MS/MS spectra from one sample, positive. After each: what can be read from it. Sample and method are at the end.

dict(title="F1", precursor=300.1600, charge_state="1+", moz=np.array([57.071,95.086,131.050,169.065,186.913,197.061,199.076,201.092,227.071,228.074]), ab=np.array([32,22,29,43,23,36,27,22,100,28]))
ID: The ion is C18H22NO3+. (p = 1.00). tR 4.8 min.

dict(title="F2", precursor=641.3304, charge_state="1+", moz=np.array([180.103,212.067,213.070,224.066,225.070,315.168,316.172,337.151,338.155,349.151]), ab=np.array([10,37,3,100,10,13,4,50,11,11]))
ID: Unknown. tR 4.5 min.

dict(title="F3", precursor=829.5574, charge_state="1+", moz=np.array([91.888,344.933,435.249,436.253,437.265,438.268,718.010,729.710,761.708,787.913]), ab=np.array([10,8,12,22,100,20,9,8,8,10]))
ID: Unassigned. tR 5.0 min.

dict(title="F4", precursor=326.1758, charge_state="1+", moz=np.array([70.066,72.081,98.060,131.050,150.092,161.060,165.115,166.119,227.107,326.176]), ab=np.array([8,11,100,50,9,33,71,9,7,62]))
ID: Fragment formulas: 131.050 C9H7O+, 98.060 C5H8NO+. The ion is C20H24NO3+. Class: Benzodioxoles. (p = 1.00). tR 5.0 min.

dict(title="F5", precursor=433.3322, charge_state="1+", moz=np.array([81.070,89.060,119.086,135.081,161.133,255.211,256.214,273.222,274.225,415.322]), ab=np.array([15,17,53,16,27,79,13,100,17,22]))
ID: C27H45O4+; most likely C27H44O4 as [M+H]+. No structure assigned. (p = 0.93). tR 4.9 min.
Ranked candidates for C27H44O4 [M+H]+: Barbourgenin, CC1C2C(CC3C4CCC5CC(O)CCC5(C)C4CCC32C)OC12CCC(CO)CO2 0.06; CC1COC(C2(O)OC3CC4C5CCC6CC(O)CCC6(C)C5CCC4(C)C3C2C)C1 0.05; none of these 0.89

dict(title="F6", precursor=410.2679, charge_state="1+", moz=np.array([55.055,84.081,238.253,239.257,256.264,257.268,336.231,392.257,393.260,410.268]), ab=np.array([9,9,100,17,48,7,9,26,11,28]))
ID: Fragment formulas: 392.257 C19H39NO5P+, 336.231 C16H35NO4P+, 256.264 C16H34NO+, 238.253 C16H32N+, 84.081 C5H10N+, 55.055 C4H7+. [M+H]+ of LPE O-14:1, C19H40NO6P. (p = 0.91). tR 4.8 min.

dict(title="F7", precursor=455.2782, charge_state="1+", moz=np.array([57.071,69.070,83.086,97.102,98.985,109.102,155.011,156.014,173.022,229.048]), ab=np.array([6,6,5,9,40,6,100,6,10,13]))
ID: Peaks explained: 155.011 C3H8O5P+, 98.985 H4O4P+. The ion is C21H44O8P+. Class: Glycerophospholipids. (p = 0.98). tR 5.3 min.

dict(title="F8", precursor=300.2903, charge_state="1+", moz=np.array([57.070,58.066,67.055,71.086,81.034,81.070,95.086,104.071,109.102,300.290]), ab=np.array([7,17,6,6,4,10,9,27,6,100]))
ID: Assigned ions: 104.071 C4H10NO2+, 81.070 C6H9+, 58.066 C3H8N+. The ion is C18H38NO2+. (p = 1.00). tR 5.0 min.

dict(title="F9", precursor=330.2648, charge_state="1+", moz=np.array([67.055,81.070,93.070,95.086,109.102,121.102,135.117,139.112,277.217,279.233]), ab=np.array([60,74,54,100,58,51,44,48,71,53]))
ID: Peaks explained: 277.217 C18H29O2+, 95.086 C7H11+, 81.070 C6H9+. The ion is C18H36NO4+. (p = 1.00). tR 4.8 min.

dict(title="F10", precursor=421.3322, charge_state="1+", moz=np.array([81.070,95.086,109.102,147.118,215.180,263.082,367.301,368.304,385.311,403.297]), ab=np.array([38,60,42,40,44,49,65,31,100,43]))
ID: Peaks explained: 385.311 C26H41O2+, 367.301 C26H39O+, 215.180 C16H23+, 147.118 C11H15+, 109.102 C8H13+, 95.086 C7H11+. The ion is C26H45O4+. Class: Steroids and steroid derivatives. (p = 1.00). tR 4.5 min.

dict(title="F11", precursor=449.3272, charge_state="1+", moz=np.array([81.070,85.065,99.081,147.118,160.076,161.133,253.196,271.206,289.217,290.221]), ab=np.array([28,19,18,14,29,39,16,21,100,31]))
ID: Assigned ions: 289.217 C19H29O2+, 161.133 C12H17+. C27H45O5+; most likely C27H44O5 as [M+H]+. No structure assigned. (p = 0.94). tR 4.5 min.

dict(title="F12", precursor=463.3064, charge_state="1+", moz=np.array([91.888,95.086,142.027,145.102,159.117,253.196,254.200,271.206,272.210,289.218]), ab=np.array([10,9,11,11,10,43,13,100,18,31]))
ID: Peaks explained: 289.218 C19H29O2+, 271.206 C19H27O+, 253.196 C19H25+, 159.117 C12H15+, 145.102 C11H13+, 95.086 C7H11+. C27H43O6+; most likely C27H42O6 as [M+H]+. No structure assigned. Class: Steroids and steroid derivatives. (p = 0.95). tR 4.9 min.

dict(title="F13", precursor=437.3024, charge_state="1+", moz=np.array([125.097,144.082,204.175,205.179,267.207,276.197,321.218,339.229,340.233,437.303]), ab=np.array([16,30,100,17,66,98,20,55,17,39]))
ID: Assigned ions: 339.229 C18H31N2O4+, 321.218 C18H29N2O3+, 276.197 C17H26NO2+, 267.207 C15H27N2O2+, 204.175 C14H22N+, 144.082 C10H10N+. Ion formula probably C24H41N2O5+. (p = 0.64). tR 4.3 min.

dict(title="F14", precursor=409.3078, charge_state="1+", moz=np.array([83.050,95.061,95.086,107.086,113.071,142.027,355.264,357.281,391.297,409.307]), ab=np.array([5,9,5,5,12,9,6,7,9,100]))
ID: Fragments: 391.297 C23H39N2O3+, 113.071 C5H9N2O+, 95.061 C5H7N2+, 83.050 C5H7O+. C23H41N2O4+ fits the precursor and fragments; [M+H]+ of C23H40N2O4. Structure not assigned. tR 4.4 min.

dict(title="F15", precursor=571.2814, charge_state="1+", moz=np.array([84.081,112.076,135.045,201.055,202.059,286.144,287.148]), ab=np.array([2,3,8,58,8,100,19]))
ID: Fragment formulas: 286.144 C17H20NO3+, 201.055 C12H9O3+, 135.045 C8H7O2+. The ion is C34H39N2O6+. (p = 1.00). tR 4.6 min.

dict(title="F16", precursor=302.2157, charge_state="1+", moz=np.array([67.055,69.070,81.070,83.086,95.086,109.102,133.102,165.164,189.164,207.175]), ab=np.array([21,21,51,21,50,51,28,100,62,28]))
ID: Fragments: 189.164 C14H21+, 165.164 C12H21+. Ion formula probably C16H32NO2S+. (p = 0.81). tR 4.5 min.

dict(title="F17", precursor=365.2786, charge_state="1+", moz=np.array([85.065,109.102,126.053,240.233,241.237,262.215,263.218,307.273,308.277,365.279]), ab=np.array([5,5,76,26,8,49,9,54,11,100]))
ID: Peaks explained: 307.273 C17H36N2NaO+, 262.215 C15H29NNaO+, 126.053 C4H9NNaO2+. [M+Na]+ of C19H38N2O3: Lauramidopropyl betaine, CCCCCCCCCCCC(=O)NCCC[N+](C)(C)CC(=O)[O-], or an isomer much like it. Class: Carboxylic acids and derivatives. (p = 0.91). tR 4.3 min.
Ranked candidates for C19H38N2O3 [M+Na]+: Lauramidopropyl betaine, CCCCCCCCCCCC(=O)NCCC[N+](C)(C)CC(=O)[O-] 0.91; none of these 0.09

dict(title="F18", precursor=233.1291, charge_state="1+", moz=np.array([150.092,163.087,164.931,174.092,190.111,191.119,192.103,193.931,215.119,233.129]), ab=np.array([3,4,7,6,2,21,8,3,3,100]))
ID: Fragments: 192.103 C11H14NO2+, 191.119 C11H15N2O+, 174.092 C11H12NO+, 163.087 C9H11N2O+. The ion is C13H17N2O2+. (p = 0.99). tR 4.4 min.

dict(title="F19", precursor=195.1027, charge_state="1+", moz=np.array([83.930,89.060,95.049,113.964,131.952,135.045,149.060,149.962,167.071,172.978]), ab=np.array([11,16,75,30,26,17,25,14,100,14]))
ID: Peaks explained: 167.071 C9H11O3+, 95.049 C6H7O+. C11H15O3+; most likely C11H14O3 as [M+H]+. No structure assigned. (p = 0.97). tR 4.9 min.
Ranked candidates for C11H14O3 [M+H]+: Ethyl 4-ethoxybenzoate, CCOC(=O)c1ccc(OCC)cc1 0.41; none of these 0.59

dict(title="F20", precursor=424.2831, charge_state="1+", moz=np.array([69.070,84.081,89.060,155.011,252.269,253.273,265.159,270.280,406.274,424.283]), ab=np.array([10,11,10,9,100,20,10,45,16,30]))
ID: Main product ions: 270.280 C17H36NO+, 252.269 C17H34N+. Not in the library, but it fragments like LPE O-16:1 offset by -14.0157 = -CH2. Formula C20H42NO6P, [M+H]+. Treat the relationship as a lead only. tR 5.1 min.

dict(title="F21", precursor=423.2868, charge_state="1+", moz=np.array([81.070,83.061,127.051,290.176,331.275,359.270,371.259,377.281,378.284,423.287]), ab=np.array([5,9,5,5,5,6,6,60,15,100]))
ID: C23H39N2O5+; most likely C23H38N2O5 as [M+H]+. No structure assigned. (p = 0.87). tR 4.4 min.

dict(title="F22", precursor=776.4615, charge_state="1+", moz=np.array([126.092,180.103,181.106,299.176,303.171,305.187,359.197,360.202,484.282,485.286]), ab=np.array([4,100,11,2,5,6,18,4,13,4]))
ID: Not annotated. tR 4.4 min.

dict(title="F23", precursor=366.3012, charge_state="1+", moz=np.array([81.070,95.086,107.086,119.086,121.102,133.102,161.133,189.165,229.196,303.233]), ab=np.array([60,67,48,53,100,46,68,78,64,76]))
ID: Fragments: 303.233 C20H31O2+, 189.165 C14H21+, 161.133 C12H17+, 121.102 C9H13+. C22H40NO3+; most likely C22H36O3 as [M+NH4]+. No structure assigned. (p = 0.75). tR 5.3 min.

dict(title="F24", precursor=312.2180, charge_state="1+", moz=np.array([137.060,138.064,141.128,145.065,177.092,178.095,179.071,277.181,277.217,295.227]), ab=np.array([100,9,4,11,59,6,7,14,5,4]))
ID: Fragment formulas: 145.065 C10H9O+, 137.060 C8H9O2+. [M+NH4]+ of C17H26O4. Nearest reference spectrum 6-Gingerol, CCCCCC(O)CC(=O)CCc1ccc(O)c(OC)c1; the fit is partial, so an isomer is as likely. Class: Benzenoids > Phenols. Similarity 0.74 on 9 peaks. tR 4.4 min.

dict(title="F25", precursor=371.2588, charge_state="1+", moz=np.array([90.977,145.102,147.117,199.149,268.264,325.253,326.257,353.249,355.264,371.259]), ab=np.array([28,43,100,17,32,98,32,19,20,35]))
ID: Main product ions: 325.253 C23H33O+, 147.117 C11H15+. The ion is C24H35O3+. Class: Steroids and steroid derivatives. (p = 1.00). tR 4.8 min.

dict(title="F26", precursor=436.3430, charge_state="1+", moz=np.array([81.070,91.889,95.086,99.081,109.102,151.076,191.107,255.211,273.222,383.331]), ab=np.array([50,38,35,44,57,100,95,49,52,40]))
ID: Fragments: 273.222 C19H29O+, 191.107 C12H15O2+, 151.076 C9H11O2+, 109.102 C8H13+. The ion is C26H46NO4+. (p = 0.99). tR 5.0 min.

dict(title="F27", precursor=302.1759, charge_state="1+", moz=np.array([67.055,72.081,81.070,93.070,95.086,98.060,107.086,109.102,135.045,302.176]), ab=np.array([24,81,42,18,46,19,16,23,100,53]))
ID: Peaks explained: 135.045 C8H7O2+, 95.086 C7H11+, 72.081 C4H10N+. The ion is C18H24NO3+. Class: Benzodioxoles. (p = 0.99). tR 4.7 min.

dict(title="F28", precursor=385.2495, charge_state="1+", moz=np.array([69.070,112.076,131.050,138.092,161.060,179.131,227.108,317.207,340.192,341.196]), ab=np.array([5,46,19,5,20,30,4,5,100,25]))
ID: Assigned ions: 340.192 C21H26NO3+, 161.060 C10H9O2+, 138.092 C8H12NO+, 131.050 C9H7O+, 112.076 C6H10NO+, 69.070 C5H9+. C23H33N2O3+; most likely C23H32N2O3 as [M+H]+. No structure assigned. Class: Benzodioxoles. (p = 0.96). tR 5.4 min.

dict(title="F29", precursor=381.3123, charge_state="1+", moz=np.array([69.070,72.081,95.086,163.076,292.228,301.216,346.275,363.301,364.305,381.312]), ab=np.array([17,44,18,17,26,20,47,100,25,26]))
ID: Fragments: 363.301 C22H39N2O2+, 346.275 C22H36NO2+, 292.228 C18H30NO2+, 72.081 C4H10N+. C22H41N2O3+; most likely C22H40N2O3 as [M+H]+. No structure assigned. (p = 0.90). tR 4.2 min.

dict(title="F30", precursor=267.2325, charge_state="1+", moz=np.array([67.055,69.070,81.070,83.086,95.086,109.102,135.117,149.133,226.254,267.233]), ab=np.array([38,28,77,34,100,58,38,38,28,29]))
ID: Fragments: 109.102 C8H13+, 95.086 C7H11+, 81.070 C6H9+. The ion is C17H31O2+. (p = 1.00). tR 4.8 min.

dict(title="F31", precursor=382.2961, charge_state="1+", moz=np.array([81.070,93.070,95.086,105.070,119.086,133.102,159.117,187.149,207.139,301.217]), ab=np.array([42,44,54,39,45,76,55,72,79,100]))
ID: Fragments: 301.217 C20H29O2+, 207.139 C13H19O2+, 133.102 C10H13+. Ion formula probably C22H40NO4+. (p = 0.80). tR 4.3 min.

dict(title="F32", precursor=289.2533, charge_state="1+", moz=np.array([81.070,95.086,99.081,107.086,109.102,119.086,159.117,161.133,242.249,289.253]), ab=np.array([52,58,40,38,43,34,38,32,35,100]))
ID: Peaks explained: 109.102 C8H13+, 95.086 C7H11+, 81.070 C6H9+. The ion is C20H33O+. (p = 1.00). tR 4.4 min.

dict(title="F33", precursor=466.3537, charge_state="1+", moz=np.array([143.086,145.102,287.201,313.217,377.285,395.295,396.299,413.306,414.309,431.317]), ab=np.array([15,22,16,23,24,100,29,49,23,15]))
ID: Assigned ions: 413.306 C27H41O3+, 395.295 C27H39O2+, 377.285 C27H37O+, 145.102 C11H13+. C27H48NO5+; most likely C27H44O5 as [M+NH4]+. No structure assigned. Class: Steroids and steroid derivatives. (p = 0.98). tR 4.7 min.
Ranked candidates for C27H44O5 [M+NH4]+: 3alpha,12alpha-Dihydroxy-7-oxo-5beta-cholestan-26-oic acid, CC(CCCC(C)C1CCC2C3C(=O)CC4CC(O)CCC4(C)C3CC(O)C12C)C(=O)O 0.15; CC1(C)CCC(C(C)(O)C2CCC3(O)C4=CCC5CC(O)C(O)CC5(C)C4CCC23C)O1 0.04; none of these 0.81

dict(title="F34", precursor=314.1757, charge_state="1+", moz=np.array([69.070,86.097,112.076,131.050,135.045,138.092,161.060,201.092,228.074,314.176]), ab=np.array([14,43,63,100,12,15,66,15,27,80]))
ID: Fragments: 201.092 C13H13O2+, 161.060 C10H9O2+, 138.092 C8H12NO+, 131.050 C9H7O+, 112.076 C6H10NO+, 86.097 C5H12N+. The ion is C19H24NO3+. (p = 1.00). tR 4.9 min.

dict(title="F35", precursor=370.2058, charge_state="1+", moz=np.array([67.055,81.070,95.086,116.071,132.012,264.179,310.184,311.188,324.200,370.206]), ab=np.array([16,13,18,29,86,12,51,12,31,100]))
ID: Main product ions: 324.200 C18H30NO2S+, 310.184 C17H28NO2S+, 132.012 C4H6NO2S+, 116.071 C5H10NO2+, 95.086 C7H11+, 67.055 C5H7+. C19H32NO4S+; most likely C19H31NO4S as [M+H]+. No structure assigned. Class: Carboxylic acids and derivatives. (p = 0.87). tR 4.3 min.

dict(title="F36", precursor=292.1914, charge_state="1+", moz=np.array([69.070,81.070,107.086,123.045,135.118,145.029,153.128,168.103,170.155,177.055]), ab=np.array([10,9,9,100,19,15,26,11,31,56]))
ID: Assigned ions: 177.055 C10H9O3+, 170.155 C10H20NO+, 153.128 C10H17O+, 123.045 C7H7O2+. The ion is C17H26NO3+. (p = 1.00). tR 4.4 min.

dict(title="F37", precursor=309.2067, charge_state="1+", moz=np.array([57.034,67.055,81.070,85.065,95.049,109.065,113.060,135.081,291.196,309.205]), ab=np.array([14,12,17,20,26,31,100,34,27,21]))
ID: Fragments: 291.196 C18H27O3+, 135.081 C9H11O+, 113.060 C6H9O2+, 109.065 C7H9O+. The ion is C18H29O4+. (p = 0.97). tR 4.4 min.

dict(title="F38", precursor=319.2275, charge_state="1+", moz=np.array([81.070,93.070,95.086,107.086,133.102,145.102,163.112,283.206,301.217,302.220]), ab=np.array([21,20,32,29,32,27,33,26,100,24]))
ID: Main product ions: 301.217 C20H29O2+, 163.112 C11H15O+, 145.102 C11H13+, 133.102 C10H13+, 107.086 C8H11+, 95.086 C7H11+. The ion is C20H31O3+. (p = 1.00). tR 4.2 min.

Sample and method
Source: Homo sapiens
Instrument: Q Exactive
Study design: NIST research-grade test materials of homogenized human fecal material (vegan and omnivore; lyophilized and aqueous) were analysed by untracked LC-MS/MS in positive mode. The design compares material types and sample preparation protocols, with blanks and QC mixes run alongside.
Material form: aqueous
Method: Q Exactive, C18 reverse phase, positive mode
Material: feces
Treatment: vegan diet
Extract: methanol-water (1:1)
Project: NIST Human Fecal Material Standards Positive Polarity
